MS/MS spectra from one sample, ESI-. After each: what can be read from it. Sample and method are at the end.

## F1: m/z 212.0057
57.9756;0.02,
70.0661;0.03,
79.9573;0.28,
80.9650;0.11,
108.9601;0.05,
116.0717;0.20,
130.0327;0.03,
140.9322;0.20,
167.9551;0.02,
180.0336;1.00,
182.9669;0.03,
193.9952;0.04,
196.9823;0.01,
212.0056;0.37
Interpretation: C5H10NO4S2-; most likely C5H11NO4S2 as [M-H]-. No structure assigned. (p = 0.90). CE 27.5.
Annotated peaks: 212.0056 C5H10NO4S2- (precursor); 193.9952 C5H8NO3S2- (H2O lost); 180.0336 C5H10NO4S- (S lost); 140.9322 CHO4S2- (C4H9N lost); 116.0717 C5H10NO2- (O2S2 lost); 108.9601 CHO4S- (C4H9NS lost); 80.9650 HO3S- (C5H9NOS lost)

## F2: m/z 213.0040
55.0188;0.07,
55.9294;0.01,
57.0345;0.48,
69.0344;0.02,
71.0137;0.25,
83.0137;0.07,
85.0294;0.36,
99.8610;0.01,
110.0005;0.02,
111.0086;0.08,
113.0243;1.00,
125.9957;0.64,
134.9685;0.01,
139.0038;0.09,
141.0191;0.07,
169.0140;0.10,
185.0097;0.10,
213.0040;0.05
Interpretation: C8H5O7-; most likely C8H6O7 as [M-H]-. No structure assigned. (p = 0.99). CE 27.5.
Annotated peaks: 213.0040 C8H5O7- (precursor); 185.0097 C7H5O6- (CO lost); 169.0140 C7H5O5- (CO2 lost); 141.0191 C6H5O4- (C2O3 lost); 113.0243 C5H5O3- (C3O4 lost); 111.0086 C5H3O3- (C3H2O4 lost); 83.0137 C4H3O2- (C4H2O5 lost)

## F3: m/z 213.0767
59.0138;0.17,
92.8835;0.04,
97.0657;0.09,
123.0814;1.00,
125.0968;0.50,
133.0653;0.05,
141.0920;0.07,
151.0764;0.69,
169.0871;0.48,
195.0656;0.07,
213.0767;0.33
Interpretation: C10H13O5-; most likely C10H14O5 as [M-H]-. No structure assigned. (p = 0.99). CE 27.5.
Annotated peaks: 213.0767 C10H13O5- (precursor); 169.0871 C9H13O3- (CO2 lost); 151.0764 C9H11O2- (CH2O3 lost); 141.0920 C8H13O2- (C2O3 lost); 133.0653 C9H9O- (CH4O4 lost); 125.0968 C8H13O- (C2O4 lost); 123.0814 C8H11O- (C2H2O4 lost); 97.0657 C6H9O- (C4H4O4 lost); 59.0138 C2H3O2- (C8H10O3 lost)

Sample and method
Species named by the depositors: Selaginella moellendorffii
Mass spectrometer: Q Exactive
Dataset: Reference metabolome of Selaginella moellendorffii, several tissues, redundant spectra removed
